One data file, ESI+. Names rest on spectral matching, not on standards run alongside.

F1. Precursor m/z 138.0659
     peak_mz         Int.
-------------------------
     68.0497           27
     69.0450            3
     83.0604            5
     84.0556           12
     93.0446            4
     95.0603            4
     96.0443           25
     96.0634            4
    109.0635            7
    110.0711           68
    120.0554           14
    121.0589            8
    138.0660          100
The ion is C6H8N3O+. It comes off at 2.9 min.
Assigned peaks: 68.0497: C4H6N+ | 69.0450: C3H5N2+ | 83.0604: C4H7N2+ | 84.0556: C3H6N3+ | 93.0446: C5H5N2+ | 95.0603: C5H7N2+ | 96.0443: C5H6NO+ | 110.0711: C5H8N3+ | 120.0554: C6H6N3+ | 138.0660: precursor

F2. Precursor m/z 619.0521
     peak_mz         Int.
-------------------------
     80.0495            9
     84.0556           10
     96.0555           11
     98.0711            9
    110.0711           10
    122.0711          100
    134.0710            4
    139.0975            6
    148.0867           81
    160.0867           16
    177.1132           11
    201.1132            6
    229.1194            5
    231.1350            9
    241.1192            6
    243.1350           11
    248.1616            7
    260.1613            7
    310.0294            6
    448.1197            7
Likely formula C22H24Br2N10O2 ([M+H]+, ion C22H25Br2N10O2+). It comes off at 3.0 min.
Assigned peaks: 80.0495: C5H6N+ | 84.0556: C3H6N3+ | 96.0555: C4H6N3+ | 98.0711: C4H8N3+ | 110.0711: C5H8N3+ | 122.0711: C6H8N3+ | 134.0710: C7H8N3+ | 139.0975: C6H11N4+ | 148.0867: C8H10N3+ | 160.0867: C9H10N3+ | 201.1132: C11H13N4+ | 229.1194: C11H13N6+ | 231.1350: C11H15N6+ | 241.1192: C12H13N6+ | 243.1350: C12H15N6+ | 248.1616: C11H18N7+ | 260.1613: C12H18N7+ | 310.0294: C11H13BrN5O+ | 448.1197: C17H23BrN9O+
Chance of each structure for C22H24Br2N10O2 [M+H]+: Sceptrin, N=c1[nH]cc(C2C(CNC(=O)c3cc(Br)c[nH]3)C(CNC(=O)c3cc(Br)c[nH]3)C2c2c[nH]c(=N)[nH]2)[nH]1 (0.39) | Ageliferin, Nc1nc(C2c3[nH]c(N)nc3CC(CNC(=O)c3cc(Br)c[nH]3)C2CNC(=O)c2cc(Br)c[nH]2)c[nH]1 (0.28) | Nc1ncc(C(CCNC(=O)c2cc(Br)c[nH]2)c2[nH]c(N)nc2C=CCNC(=O)c2cc(Br)c[nH]2)[nH]1 (0.09) | other (0.24)

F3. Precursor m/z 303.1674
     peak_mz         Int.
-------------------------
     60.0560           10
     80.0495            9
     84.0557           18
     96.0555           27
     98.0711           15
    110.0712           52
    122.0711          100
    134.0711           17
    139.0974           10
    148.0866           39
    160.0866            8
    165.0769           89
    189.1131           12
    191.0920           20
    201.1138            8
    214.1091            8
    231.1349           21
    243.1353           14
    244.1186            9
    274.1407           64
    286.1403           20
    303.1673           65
Likely formula C13H18N8O ([M+H]+, ion C13H19N8O+). It comes off at 3.0 min.
Assigned peaks: 80.0495: C5H6N+ | 84.0557: C3H6N3+ | 96.0555: C4H6N3+ | 98.0711: C4H8N3+ | 110.0712: C5H8N3+ | 122.0711: C6H8N3+ | 134.0711: C7H8N3+ | 139.0974: C6H11N4+ | 148.0866: C8H10N3+ | 160.0866: C9H10N3+ | 165.0769: C7H9N4O+ | 189.1131: C10H13N4+ | 191.0920: C9H11N4O+ | 201.1138: C11H13N4+ | 214.1091: C11H12N5+ | 231.1349: C11H15N6+ | 243.1353: C12H15N6+ | 244.1186: C12H14N5O+ | 274.1407: C12H16N7O+ | 286.1403: C13H16N7O+ | 303.1673: precursor

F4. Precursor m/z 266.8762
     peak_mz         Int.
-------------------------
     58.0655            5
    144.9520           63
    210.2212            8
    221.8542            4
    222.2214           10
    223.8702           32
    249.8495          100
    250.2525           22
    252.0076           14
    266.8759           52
Likely formula C5H4Br2N2O ([M+H]+, ion C5H5Br2N2O+). Likely class: Carboxylic acids and derivatives. It comes off at 3.0 min.
Assigned peaks: 221.8542: C4H2Br2N+ | 223.8702: C4H4Br2N+ | 249.8495: C5H2Br2NO+ | 266.8759: precursor
Chance of each structure for C5H4Br2N2O [M+H]+: 4,5-dibromo-1h-pyrrole-2-carboxamide, NC(=O)c1cc(Br)c(Br)[nH]1 (0.35) | dibromopyrrole-2-carboxamide, NC(=O)c1[nH]cc(Br)c1Br (0.13) | other (0.52)

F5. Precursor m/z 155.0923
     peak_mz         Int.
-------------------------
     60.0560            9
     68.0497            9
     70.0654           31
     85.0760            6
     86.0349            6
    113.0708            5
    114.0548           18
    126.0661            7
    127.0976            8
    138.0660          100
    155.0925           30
Likely formula C6H10N4O ([M+H]+, ion C6H11N4O+). It comes off at 3.0 min.
Assigned peaks: 68.0497: C4H6N+ | 70.0654: C4H8N+ | 85.0760: C4H9N2+ | 113.0708: C5H9N2O+ | 126.0661: C5H8N3O+ | 127.0976: C5H11N4+ | 138.0660: C6H8N3O+ | 155.0925: precursor
Chance of each structure for C6H10N4O [M+H]+: 2-amino-4-(3-aminopropylidene)-1H-imidazol-5-one, NCCC=C1N=C(N)NC1=O (0.21) | other (0.79)

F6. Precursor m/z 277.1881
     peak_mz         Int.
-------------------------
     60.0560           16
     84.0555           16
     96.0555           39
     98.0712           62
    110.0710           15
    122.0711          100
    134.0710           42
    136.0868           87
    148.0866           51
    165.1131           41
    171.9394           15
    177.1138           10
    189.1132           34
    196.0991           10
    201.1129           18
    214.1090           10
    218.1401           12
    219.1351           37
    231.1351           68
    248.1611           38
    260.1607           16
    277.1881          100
Likely formula C12H20N8 ([M+H]+, ion C12H21N8+). It comes off at 3.0 min.
Assigned peaks: 84.0555: C3H6N3+ | 96.0555: C4H6N3+ | 98.0712: C4H8N3+ | 110.0710: C5H8N3+ | 122.0711: C6H8N3+ | 134.0710: C7H8N3+ | 136.0868: C7H10N3+ | 148.0866: C8H10N3+ | 165.1131: C8H13N4+ | 189.1132: C10H13N4+ | 218.1401: C11H16N5+ | 219.1351: C10H15N6+ | 231.1351: C11H15N6+ | 248.1611: C11H18N7+ | 260.1607: C12H18N7+ | 277.1881: precursor

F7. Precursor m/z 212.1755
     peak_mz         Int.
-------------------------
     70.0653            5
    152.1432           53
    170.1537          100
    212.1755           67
Likely formula C11H21N3O ([M+H]+, ion C11H22N3O+). It comes off at 3.0 min.
Assigned peaks: 70.0653: C4H8N+ | 152.1432: C10H18N+ | 170.1537: C10H20NO+ | 212.1755: precursor

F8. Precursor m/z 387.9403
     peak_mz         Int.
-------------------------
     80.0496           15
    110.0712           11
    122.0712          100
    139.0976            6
Oroidin - CASMI2016 Category 1 - Challenge 7, C11H11Br2N5O, [M+H]+, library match (level 2). SMILES Nc1nc(C=CCNC(=O)c2cc(Br)c(Br)[nH]2)c[nH]1 Isomers are not excluded. Belongs to Organic acids and derivatives / Carboxylic acids and derivatives. It comes off at 3.1 min.
Assigned peaks: 80.0496: C5H6N+ | 110.0712: C5H8N3+ | 122.0712: C6H8N3+ | 139.0976: C6H11N4+

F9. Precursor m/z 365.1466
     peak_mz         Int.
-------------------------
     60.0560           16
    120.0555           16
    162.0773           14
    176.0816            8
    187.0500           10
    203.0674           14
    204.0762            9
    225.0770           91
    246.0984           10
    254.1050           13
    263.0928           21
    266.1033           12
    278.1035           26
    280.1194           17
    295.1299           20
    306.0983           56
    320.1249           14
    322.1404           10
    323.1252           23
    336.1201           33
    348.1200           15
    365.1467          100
Likely formula C17H16N8O2 ([M+H]+, ion C17H17N8O2+). It comes off at 3.1 min.
Assigned peaks: 120.0555: C6H6N3+ | 162.0773: C7H8N5+ | 176.0816: C9H10N3O+ | 187.0500: C10H7N2O2+ | 203.0674: C8H7N6O+ | 204.0762: C10H10N3O2+ | 225.0770: C12H9N4O+ | 246.0984: C11H12N5O2+ | 263.0928: C15H11N4O+ | 266.1033: C14H12N5O+ | 278.1035: C15H12N5O+ | 280.1194: C15H14N5O+ | 295.1299: C15H15N6O+ | 306.0983: C16H12N5O2+ | 320.1249: C16H14N7O+ | 322.1404: C16H16N7O+ | 323.1252: C16H15N6O2+ | 336.1201: C16H14N7O2+ | 348.1200: C17H14N7O2+ | 365.1467: precursor

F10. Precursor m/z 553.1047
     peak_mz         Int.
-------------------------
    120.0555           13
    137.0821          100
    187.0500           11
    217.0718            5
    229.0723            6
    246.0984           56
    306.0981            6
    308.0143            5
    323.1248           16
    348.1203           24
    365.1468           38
Likely formula C22H21BrN10O3 ([M+H]+, ion C22H22BrN10O3+). Likely class: Pyrroloazepines. It comes off at 3.1 min.
Assigned peaks: 120.0555: C6H6N3+ | 137.0821: C6H9N4+ | 187.0500: C10H7N2O2+ | 217.0718: C10H9N4O2+ | 229.0723: C11H9N4O2+ | 246.0984: C11H12N5O2+ | 306.0981: C16H12N5O2+ | 308.0143: C11H11BrN5O+ | 323.1248: C16H15N6O2+ | 348.1203: C17H14N7O2+ | 365.1468: C17H17N8O2+

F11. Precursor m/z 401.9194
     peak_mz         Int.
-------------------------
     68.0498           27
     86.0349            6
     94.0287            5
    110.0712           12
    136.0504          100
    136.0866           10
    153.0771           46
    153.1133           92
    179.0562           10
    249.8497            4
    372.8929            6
Likely formula C11H9Br2N5O2 ([M+H]+, ion C11H10Br2N5O2+). Likely class: Carboxylic acids and derivatives. It comes off at 3.2 min.
Assigned peaks: 68.0498: C4H6N+ | 94.0287: C5H4NO+ | 110.0712: C5H8N3+ | 136.0504: C6H6N3O+ | 136.0866: C7H10N3+ | 153.0771: C6H9N4O+ | 179.0562: C7H7N4O2+ | 249.8497: C5H2Br2NO+ | 372.8929: C10H7Br2N4O2+
Chance of each structure for C11H9Br2N5O2 [M+H]+: NC1=NC(=O)C(=CC2CNC(=O)c3cc(Br)c(Br)n32)N1 (in silico) (0.16) | other (0.84)

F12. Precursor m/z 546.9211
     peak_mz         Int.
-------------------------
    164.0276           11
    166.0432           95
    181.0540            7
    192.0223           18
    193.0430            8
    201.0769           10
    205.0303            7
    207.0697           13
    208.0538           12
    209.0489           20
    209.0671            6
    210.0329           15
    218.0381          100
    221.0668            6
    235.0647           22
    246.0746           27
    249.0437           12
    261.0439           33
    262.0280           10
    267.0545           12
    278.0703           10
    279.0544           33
No confident match or formula. It comes off at 3.2 min.

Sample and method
Source given for the study: environmental samples
MS platform: Q Exactive
Preparation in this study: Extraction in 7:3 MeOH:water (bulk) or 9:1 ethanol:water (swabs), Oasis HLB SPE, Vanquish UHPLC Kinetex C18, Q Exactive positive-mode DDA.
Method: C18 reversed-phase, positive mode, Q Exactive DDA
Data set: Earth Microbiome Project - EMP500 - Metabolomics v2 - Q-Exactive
